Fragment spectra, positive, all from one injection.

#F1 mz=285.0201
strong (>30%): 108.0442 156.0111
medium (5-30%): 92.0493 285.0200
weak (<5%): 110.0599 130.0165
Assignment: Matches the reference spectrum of Sulfachloropyridazine. Formula C10H9ClN4O2S, ion [M+H]+, structure Nc1ccc(S(=O)(=O)Nc2ccc(Cl)nn2)cc1. Belongs to Benzene and substituted derivatives. tR 2.4 min.
Annotated peaks: 285.0200 C10H10ClN4O2S+ precursor | 156.0111 C6H6NO2S+ | 130.0165 C4H5ClN3+ | 110.0599 C6H8NO+ | 108.0442 C6H6NO+ | 92.0493 C6H6N+

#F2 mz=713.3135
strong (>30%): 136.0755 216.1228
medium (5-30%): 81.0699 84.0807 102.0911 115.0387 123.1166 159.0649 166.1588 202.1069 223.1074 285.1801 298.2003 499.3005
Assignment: Likely formula C34H44N6O11 ([M+H]+, ion C34H45N6O11+). Class: Polypeptides. Estimated probability 0.90. tR 2.4 min.
Annotated peaks: 298.2003 C16H28NO4+ | 285.1801 C14H25N2O4+ | 223.1074 C11H15N2O3+ | 216.1228 C10H18NO4+ | 202.1069 C9H16NO4+ | 166.1588 C11H20N+ | 159.0649 C7H11O4+ | 136.0755 C8H10NO+ | 123.1166 C9H15+ | 115.0387 C5H7O3+ | 102.0911 C5H12NO+ | 84.0807 C5H10N+ | 81.0699 C6H9+
Chance of each structure for C34H44N6O11 [M+H]+: CC(C)CC(NC(=O)C1CCC(=O)N1)C(=O)NC(CO)C(=O)NC(Cc1ccc(O)cc1)C(=O)NCC(=O)NC(Cc1ccc(O)cc1)C(=O)O (in silico): 14% | CCC(C)C(NC(=O)C1CCC(=O)N1)C(=O)NC(CO)C(=O)NC(Cc1ccc(O)cc1)C(=O)NCC(=O)NC(Cc1ccc(O)cc1)C(=O)O (in silico): 4% | other: 82%

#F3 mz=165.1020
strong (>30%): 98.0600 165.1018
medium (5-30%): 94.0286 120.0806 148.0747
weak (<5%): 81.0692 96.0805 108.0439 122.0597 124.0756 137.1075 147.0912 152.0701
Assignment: Ion formula C9H13N2O+; adduct and structure open. Estimated probability 0.93. tR 2.5 min.
Annotated peaks: 165.1018 C9H13N2O+ precursor | 148.0747 C9H10NO+ (loss of NH3) | 147.0912 C9H11N2+ (loss of H2O) | 124.0756 C7H10NO+ (loss of C2H3N) | 120.0806 C8H10N+ (loss of CH3NO) | 98.0600 C5H8NO+ (loss of C4H5N) | 94.0286 C5H4NO+ (loss of C4H9N)

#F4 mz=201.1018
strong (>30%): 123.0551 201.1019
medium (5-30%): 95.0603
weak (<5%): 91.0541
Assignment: Likely formula C12H12N2O ([M+H]+, ion C12H13N2O+). Estimated probability 0.98. tR 2.6 min.
Annotated peaks: 201.1019 C12H13N2O+ precursor | 123.0551 C6H7N2O+ (loss of C6H6) | 95.0603 C5H7N2+
Chance of each structure for C12H12N2O [M+H]+: 3-benzyl-5-methyl-1H-pyrazin-2-one, Cc1c[nH]c(=O)c(Cc2ccccc2)n1: 19% | Cc1cnc(Cc2ccccc2)c(=O)[nH]1 (in silico): 4% | other: 77%

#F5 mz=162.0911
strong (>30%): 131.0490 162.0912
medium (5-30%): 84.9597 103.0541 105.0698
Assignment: Ion formula C10H12NO+; adduct and structure open. Estimated probability 1.00. tR 2.6 min.
Annotated peaks: 162.0912 C10H12NO+ precursor | 131.0490 C9H7O+ (loss of CH5N) | 105.0698 C8H9+ (loss of C2H3NO) | 103.0541 C8H7+ (loss of C2H5NO)

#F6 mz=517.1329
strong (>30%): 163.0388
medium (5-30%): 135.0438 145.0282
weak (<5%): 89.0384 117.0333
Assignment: [M+H]+ of C25H24O12: Isochlorogenic acid A, O=C(C=Cc1ccc(O)c(O)c1)OC1CC(O)(C(=O)O)CC(OC(=O)C=Cc2ccc(O)c(O)c2)C1O, or an isomer much like it. Class: Organooxygen compounds. Estimated probability 0.95. tR 2.6 min.
Annotated peaks: 163.0388 C9H7O3+ | 145.0282 C9H5O2+ | 135.0438 C8H7O2+
Chance of each structure for C25H24O12 [M+H]+: Isochlorogenic acid A, O=C(C=Cc1ccc(O)c(O)c1)OC1CC(O)(C(=O)O)CC(OC(=O)C=Cc2ccc(O)c(O)c2)C1O: 42% | 3,4-di-O-caffeoylquinic acid, O=C(C=Cc1ccc(O)c(O)c1)OC1CC(O)(C(=O)O)CC(O)C1OC(=O)C=Cc1ccc(O)c(O)c1: 17% | Cynarin, O=C(C=Cc1ccc(O)c(O)c1)OC1CC(OC(=O)C=Cc2ccc(O)c(O)c2)(C(=O)O)CC(O)C1O: 13% | 1,4-Dicaffeoylquinic acid, O=C(C=Cc1ccc(O)c(O)c1)OC1C(O)CC(OC(=O)C=Cc2ccc(O)c(O)c2)(C(=O)O)CC1O: 6% | other: 22%

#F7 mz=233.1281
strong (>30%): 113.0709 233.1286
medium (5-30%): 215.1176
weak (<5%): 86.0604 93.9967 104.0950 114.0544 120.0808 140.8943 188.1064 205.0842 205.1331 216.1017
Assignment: Likely formula C13H16N2O2 ([M+H]+, ion C13H17N2O2+). Estimated probability 0.71. tR 2.6 min.
Annotated peaks: 233.1286 C13H17N2O2+ precursor | 216.1017 C13H14NO2+ (loss of NH3) | 215.1176 C13H15N2O+ (loss of H2O) | 205.1331 C12H17N2O+ (loss of CO) | 188.1064 C12H14NO+ (loss of CH3NO) | 120.0808 C8H10N+ | 114.0544 C5H8NO2+ | 113.0709 C5H9N2O+

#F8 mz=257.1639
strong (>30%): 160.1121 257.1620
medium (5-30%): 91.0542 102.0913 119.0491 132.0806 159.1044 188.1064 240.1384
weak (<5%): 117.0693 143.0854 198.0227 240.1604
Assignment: Unassigned. tR 2.7 min.

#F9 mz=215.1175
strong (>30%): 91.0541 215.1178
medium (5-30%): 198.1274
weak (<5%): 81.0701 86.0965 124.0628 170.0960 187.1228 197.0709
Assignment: Ion formula C13H15N2O+; adduct and structure open. Estimated probability 0.97. tR 2.7 min.
Annotated peaks: 215.1178 C13H15N2O+ precursor | 187.1228 C12H15N2+ (loss of CO) | 124.0628 C6H8N2O+• | 91.0541 C7H7+

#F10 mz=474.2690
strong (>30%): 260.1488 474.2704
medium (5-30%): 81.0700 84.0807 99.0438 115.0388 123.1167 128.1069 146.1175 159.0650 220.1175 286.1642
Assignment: Likely formula C23H39NO9 ([M+H]+, ion C23H40NO9+). Class: Carboxylic acids and derivatives. Estimated probability 0.94. tR 2.7 min.
Annotated peaks: 474.2704 C23H40NO9+ precursor | 286.1642 C14H24NO5+ | 260.1488 C12H22NO5+ | 220.1175 C9H18NO5+ | 159.0650 C7H11O4+ | 146.1175 C7H16NO2+ | 128.1069 C7H14NO+ | 123.1167 C9H15+ | 115.0388 C5H7O3+ | 99.0438 C5H7O2+ | 84.0807 C5H10N+ | 81.0700 C6H9+
Chance of each structure for C23H39NO9 [M+H]+: COC(=O)CCC(=O)OCCOCCN1C(C)(C)CC(OC(=O)CCC(=O)OC)CC1(C)C (in silico): 22% | other: 78%

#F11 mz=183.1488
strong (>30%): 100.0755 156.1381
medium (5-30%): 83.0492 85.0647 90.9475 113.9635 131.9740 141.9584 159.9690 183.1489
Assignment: Likely formula C10H18N2O ([M+H]+, ion C10H19N2O+). Estimated probability 0.95. tR 2.7 min.
Annotated peaks: 183.1489 C10H19N2O+ precursor | 156.1381 C9H18NO+ (loss of HCN) | 100.0755 C5H10NO+ (loss of C5H9N) | 85.0647 C5H9O+ (loss of C5H10N2) | 83.0492 C5H7O+

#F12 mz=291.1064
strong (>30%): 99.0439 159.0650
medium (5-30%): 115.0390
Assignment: Likely formula C12H18O8 ([M+H]+, ion C12H19O8+). Estimated probability 0.94. tR 2.8 min.
Annotated peaks: 159.0650 C7H11O4+ | 115.0390 C5H7O3+ | 99.0439 C5H7O2+

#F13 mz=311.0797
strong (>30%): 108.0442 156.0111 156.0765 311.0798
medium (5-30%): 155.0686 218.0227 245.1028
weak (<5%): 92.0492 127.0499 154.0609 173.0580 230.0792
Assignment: C12H14N4O4S, seen as [M+H]+. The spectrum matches Sulfadimethoxine, COc1cc(NS(=O)(=O)c2ccc(N)cc2)nc(OC)n1 (MSI level 2). Compound class: Benzenoids / Benzene and substituted derivatives. tR 2.9 min.
Annotated peaks: 311.0798 C12H15N4O4S+ precursor | 245.1028 C12H13N4O2+ (loss of H2O2S) | 218.0227 C6H8N3O4S+ (loss of C6H7N) | 156.0765 C6H10N3O2+ | 156.0111 C6H6NO2S+ | 154.0609 C6H8N3O2+ | 127.0499 C5H7N2O2+ | 108.0442 C6H6NO+ | 92.0492 C6H6N+

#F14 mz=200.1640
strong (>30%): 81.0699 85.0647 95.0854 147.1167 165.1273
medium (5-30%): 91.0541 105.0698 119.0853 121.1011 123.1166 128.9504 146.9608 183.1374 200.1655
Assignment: Ion formula C11H22NO2+; adduct and structure open. Estimated probability 0.96. tR 3.0 min.
Annotated peaks: 200.1655 C11H22NO2+ precursor | 183.1374 C11H19O2+ (loss of NH3) | 165.1273 C11H17O+ (loss of H2O + NH3) | 147.1167 C11H15+ (loss of 2 H2O + NH3) | 123.1166 C9H15+ (loss of C2H7NO2) | 121.1011 C9H13+ (loss of C2H9NO2) | 119.0853 C9H11+ (loss of C2H11NO2) | 105.0698 C8H9+ (loss of C3H13NO2) | 95.0854 C7H11+ | 91.0541 C7H7+ | 85.0647 C5H9O+ | 81.0699 C6H9+

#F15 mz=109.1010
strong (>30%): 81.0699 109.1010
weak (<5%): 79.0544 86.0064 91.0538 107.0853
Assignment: Ion formula C8H13+; adduct and structure open. Possibly formed in the source. Estimated probability 1.00. tR 3.1 min.
Annotated peaks: 109.1010 C8H13+ precursor | 81.0699 C6H9+ (loss of C2H4) | 79.0544 C6H7+ (loss of C2H6)

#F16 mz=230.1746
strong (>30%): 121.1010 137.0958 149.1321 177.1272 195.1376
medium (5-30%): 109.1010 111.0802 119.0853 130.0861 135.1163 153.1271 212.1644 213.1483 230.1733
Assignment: Ion formula C12H24NO3+; adduct and structure open. Class: Lactones. Estimated probability 1.00. tR 3.1 min.
Annotated peaks: 230.1733 C12H24NO3+ precursor | 213.1483 C12H21O3+ (loss of NH3) | 212.1644 C12H22NO2+ (loss of H2O) | 195.1376 C12H19O2+ (loss of H2O + NH3) | 177.1272 C12H17O+ (loss of 2 H2O + NH3) | 153.1271 C10H17O+ (loss of C2H7NO2) | 149.1321 C11H17+ (loss of CH7NO3) | 137.0958 C9H13O+ (loss of C3H11NO2) | 135.1163 C10H15+ (loss of C2H9NO3) | 121.1010 C9H13+ | 119.0853 C9H11+ | 111.0802 C7H11O+ | 109.1010 C8H13+

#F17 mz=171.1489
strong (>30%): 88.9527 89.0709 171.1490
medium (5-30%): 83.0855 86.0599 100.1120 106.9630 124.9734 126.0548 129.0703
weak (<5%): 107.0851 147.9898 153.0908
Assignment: Likely formula C9H18N2O ([M+H]+, ion C9H19N2O+). Estimated probability 0.93. tR 3.2 min.
Annotated peaks: 171.1490 C9H19N2O+ precursor | 100.1120 C6H14N+ (loss of C3H5NO) | 89.0709 C3H9N2O+ (loss of C6H10) | 86.0599 C4H8NO+ (loss of C5H11N) | 83.0855 C6H11+ (loss of C3H8N2O)
Chance of each structure for C9H18N2O [M+H]+: 2-amino-N-cyclohexylpropanamide, CC(N)C(=O)NC1CCCCC1: 14% | 1-Cyclohexyl-3-ethylurea, CCNC(=O)NC1CCCCC1: 6% | other: 80%

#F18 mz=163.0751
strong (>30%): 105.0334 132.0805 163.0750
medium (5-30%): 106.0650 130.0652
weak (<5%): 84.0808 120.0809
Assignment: Ion formula C10H11O2+; adduct and structure open. Estimated probability 0.98. tR 3.3 min.
Annotated peaks: 163.0750 C10H11O2+ precursor | 105.0334 C7H5O+ (loss of C3H6O)

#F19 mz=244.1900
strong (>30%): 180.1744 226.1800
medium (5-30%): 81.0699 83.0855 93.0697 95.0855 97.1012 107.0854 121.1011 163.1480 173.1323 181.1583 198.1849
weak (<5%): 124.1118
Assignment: Likely formula C13H25NO3 ([M+H]+, ion C13H26NO3+). Class: Fatty Acyls. Estimated probability 0.98. tR 3.4 min.
Annotated peaks: 226.1800 C13H24NO2+ (loss of H2O) | 198.1849 C12H24NO+ (loss of CH2O2) | 181.1583 C12H21O+ (loss of CH5NO2) | 180.1744 C12H22N+ (loss of CH2O2 + H2O) | 173.1323 C13H17+ (loss of H9NO3) | 163.1480 C12H19+ (loss of CH7NO3) | 124.1118 C8H14N+ | 121.1011 C9H13+ | 107.0854 C8H11+ | 97.1012 C7H13+ | 95.0855 C7H11+ | 93.0697 C7H9+ | 83.0855 C6H11+ | 81.0699 C6H9+
Chance of each structure for C13H25NO3 [M+H]+: 13-amino-13-oxotridecanoic acid, NC(=O)CCCCCCCCCCCC(=O)O (in silico): 21% | other: 79%

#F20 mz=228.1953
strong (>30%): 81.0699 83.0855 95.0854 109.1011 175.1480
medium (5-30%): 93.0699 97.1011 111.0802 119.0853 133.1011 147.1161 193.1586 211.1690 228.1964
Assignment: Ion formula C13H26NO2+; adduct and structure open. Class: Fatty Acyls. Estimated probability 1.00. tR 3.7 min.
Annotated peaks: 228.1964 C13H26NO2+ precursor | 211.1690 C13H23O2+ (loss of NH3) | 193.1586 C13H21O+ (loss of H2O + NH3) | 175.1480 C13H19+ (loss of 2 H2O + NH3) | 147.1161 C11H15+ (loss of C2H11NO2) | 133.1011 C10H13+ (loss of C3H13NO2) | 119.0853 C9H11+ | 111.0802 C7H11O+ | 109.1011 C8H13+ | 97.1011 C7H13+ | 95.0854 C7H11+ | 93.0699 C7H9+ | 83.0855 C6H11+ | 81.0699 C6H9+

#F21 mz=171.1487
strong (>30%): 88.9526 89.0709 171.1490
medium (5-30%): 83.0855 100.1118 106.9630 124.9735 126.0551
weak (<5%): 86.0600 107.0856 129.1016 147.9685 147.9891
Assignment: Likely formula C9H18N2O ([M+H]+, ion C9H19N2O+). Estimated probability 0.95. tR 3.7 min.
Annotated peaks: 171.1490 C9H19N2O+ precursor | 100.1118 C6H14N+ (loss of C3H5NO) | 89.0709 C3H9N2O+ (loss of C6H10) | 86.0600 C4H8NO+ (loss of C5H11N) | 83.0855 C6H11+ (loss of C3H8N2O)
Chance of each structure for C9H18N2O [M+H]+: 2-amino-N-cyclohexylpropanamide, CC(N)C(=O)NC1CCCCC1: 14% | 1-Cyclohexyl-3-ethylurea, CCNC(=O)NC1CCCCC1: 6% | other: 80%

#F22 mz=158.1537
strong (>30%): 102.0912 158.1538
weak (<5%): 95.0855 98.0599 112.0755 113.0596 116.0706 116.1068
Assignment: Likely formula C9H19NO ([M+H]+, ion C9H20NO+). Estimated probability 0.94. tR 3.8 min.
Annotated peaks: 158.1538 C9H20NO+ precursor | 102.0912 C5H12NO+ (loss of C4H8) | 95.0855 C7H11+ (loss of C2H9NO)

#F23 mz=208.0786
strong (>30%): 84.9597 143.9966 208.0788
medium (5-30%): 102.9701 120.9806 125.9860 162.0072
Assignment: Not annotated. tR 3.8 min.

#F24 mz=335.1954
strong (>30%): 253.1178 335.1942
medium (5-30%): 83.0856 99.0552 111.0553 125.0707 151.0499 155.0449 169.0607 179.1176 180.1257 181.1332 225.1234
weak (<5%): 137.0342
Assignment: Likely formula C18H26N2O4 ([M+H]+, ion C18H27N2O4+). Estimated probability 0.96. tR 4.0 min.
Annotated peaks: 335.1942 C18H27N2O4+ precursor | 253.1178 C12H17N2O4+ (loss of C6H10) | 225.1234 C11H17N2O3+ | 181.1332 C10H17N2O+ | 179.1176 C10H15N2O+ | 169.0607 C7H9N2O3+ | 155.0449 C6H7N2O3+ | 151.0499 C7H7N2O2+ | 137.0342 C6H5N2O2+ | 125.0707 C6H9N2O+ | 111.0553 C5H7N2O+ | 99.0552 C4H7N2O+ | 83.0856 C6H11+

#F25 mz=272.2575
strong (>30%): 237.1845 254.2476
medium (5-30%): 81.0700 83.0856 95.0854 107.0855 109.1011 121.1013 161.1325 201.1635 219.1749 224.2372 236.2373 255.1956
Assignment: Likely formula C16H33NO2 ([M+H]+, ion C16H34NO2+). Estimated probability 0.97. tR 4.2 min.
Annotated peaks: 254.2476 C16H32NO+ (loss of H2O) | 236.2373 C16H30N+ (loss of 2 H2O) | 224.2372 C15H30N+ (loss of CH4O2) | 121.1013 C9H13+ | 109.1011 C8H13+ | 107.0855 C8H11+ | 95.0854 C7H11+ | 83.0856 C6H11+ | 81.0700 C6H9+

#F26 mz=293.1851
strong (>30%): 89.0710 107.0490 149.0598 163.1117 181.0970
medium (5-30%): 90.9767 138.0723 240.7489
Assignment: Likely formula C16H24N2O3 ([M+H]+, ion C16H25N2O3+). Class: Benzene and substituted derivatives. Estimated probability 0.93. tR 4.2 min.
Annotated peaks: 181.0970 C9H13N2O2+ | 163.1117 C11H15O+ | 149.0598 C9H9O2+ | 107.0490 C7H7O+ | 89.0710 C3H9N2O+
Chance of each structure for C16H24N2O3 [M+H]+: CCC(=O)NNC(=O)CCc1ccc(O)c(C(C)(C)C)c1 (in silico): 19% | other: 81%

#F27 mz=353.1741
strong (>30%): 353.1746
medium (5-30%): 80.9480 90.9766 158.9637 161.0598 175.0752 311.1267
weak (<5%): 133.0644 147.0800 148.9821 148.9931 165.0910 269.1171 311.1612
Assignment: No annotation. tR 4.4 min.

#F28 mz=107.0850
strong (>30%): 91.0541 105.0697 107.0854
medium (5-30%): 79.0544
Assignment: Ion formula C8H11+; adduct and structure open. Estimated probability 1.00. tR 4.5 min.
Annotated peaks: 107.0854 C8H11+ precursor | 91.0541 C7H7+ (loss of CH4) | 79.0544 C6H7+ (loss of C2H4)
Chance of each structure for C8H12O [M+H-H2O]+: 2,5-dimethylcyclohexa-2,4-dien-1-ol, CC1=CC=C(C)C(O)C1: 7% | 1,5-dimethylcyclohexa-2,4-dien-1-ol, CC1=CC=CC(C)(O)C1: 6% | 1,4-dimethylcyclohexa-2,4-dien-1-ol, CC1=CCC(C)(O)C=C1: 5% | other: 82%

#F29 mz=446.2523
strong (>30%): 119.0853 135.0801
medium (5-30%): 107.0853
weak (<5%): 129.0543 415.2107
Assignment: Likely formula C25H32O6 ([M+NH4]+, ion C25H36NO6+). Estimated probability 0.90. tR 4.5 min.
Annotated peaks: 415.2107 C24H31O6+ (loss of CH5N) | 135.0801 C9H11O+ | 119.0853 C9H11+ | 107.0853 C8H11+
Chance of each structure for C25H32O6 [M+NH4]+: Cc1ccc(C2OC(C(O)CO)C3OC(c4ccc(C)c(C)c4)OC(C)C3O2)cc1C: 13% | Cc1ccc(C2OC3COC(c4ccc(C(C)C)cc4)OC3C(C(O)CO)O2)cc1C: 9% | Cc1ccc(C2OCC3OC(c4ccc(C(C)C)cc4)OC(C(O)CO)C3O2)cc1C: 5% | other: 73%

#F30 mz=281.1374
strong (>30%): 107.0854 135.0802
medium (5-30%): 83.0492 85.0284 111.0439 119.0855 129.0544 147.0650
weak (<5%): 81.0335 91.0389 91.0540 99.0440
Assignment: Ion formula C15H21O5+; adduct and structure open. Estimated probability 0.99. tR 4.5 min.
Annotated peaks: 147.0650 C6H11O4+ | 135.0802 C9H11O+ | 129.0544 C6H9O3+ | 119.0855 C9H11+ | 111.0439 C6H7O2+ | 107.0854 C8H11+ | 91.0389 C3H7O3+ | 85.0284 C4H5O2+ | 83.0492 C5H7O+ | 81.0335 C5H5O+
Chance of each structure for C15H22O6 [M+H-H2O]+: Cc1ccc(C2OC(CO)C(O)C(C(O)CO)O2)cc1C: 9% | Cc1ccc(C2OCC(O)C(C(O)C(O)CO)O2)c(C)c1: 5% | other: 86%

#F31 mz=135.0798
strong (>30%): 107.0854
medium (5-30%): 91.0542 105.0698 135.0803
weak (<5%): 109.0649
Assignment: Ion formula C9H11O+; adduct and structure open. Class: Benzene and substituted derivatives. Estimated probability 1.00. tR 4.6 min.
Annotated peaks: 135.0803 C9H11O+ precursor | 109.0649 C7H9O+ (loss of C2H2) | 107.0854 C8H11+ (loss of CO) | 105.0698 C8H9+ (loss of CH2O) | 91.0542 C7H7+ (loss of C2H4O)

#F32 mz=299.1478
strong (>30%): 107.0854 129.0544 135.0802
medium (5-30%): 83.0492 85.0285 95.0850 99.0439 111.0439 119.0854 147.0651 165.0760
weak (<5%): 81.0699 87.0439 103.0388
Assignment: Likely formula C15H22O6 ([M+H]+, ion C15H23O6+). Estimated probability 0.98. tR 4.6 min.
Annotated peaks: 165.0760 C6H13O5+ | 147.0651 C6H11O4+ | 135.0802 C9H11O+ | 129.0544 C6H9O3+ | 119.0854 C9H11+ | 111.0439 C6H7O2+ | 107.0854 C8H11+ | 103.0388 C4H7O3+ | 99.0439 C5H7O2+ | 95.0850 C7H11+ | 87.0439 C4H7O2+ | 85.0285 C4H5O2+ | 83.0492 C5H7O+ | 81.0699 C6H9+
Chance of each structure for C15H22O6 [M+H]+: Cc1ccc(C2OCC(O)C(C(O)C(O)CO)O2)cc1C: 11% | Cc1ccc(C2OC(CO)C(O)C(C(O)CO)O2)cc1C: 8% | Cc1ccc(C2OCC(O)C(C(O)C(O)CO)O2)c(C)c1: 6% | other: 75%

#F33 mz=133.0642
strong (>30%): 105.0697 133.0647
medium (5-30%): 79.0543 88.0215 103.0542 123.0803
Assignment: Ion formula C9H9O+; adduct and structure open. Class: Benzene and substituted derivatives. Estimated probability 1.00. tR 4.8 min.
Annotated peaks: 133.0647 C9H9O+ precursor | 105.0697 C8H9+ (loss of CO) | 103.0542 C8H7+ (loss of CH2O) | 79.0543 C6H7+ (loss of C3H2O)

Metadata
Organism or sample type: Homo sapiens
Instrument: Q Exactive
Run details: extract: methanol-water (1:1); method: C18 reverse phase, ESI positive, Q Exactive; material: tooth powder; clinical group: no disease reported
Title: phase2 1000 teeth
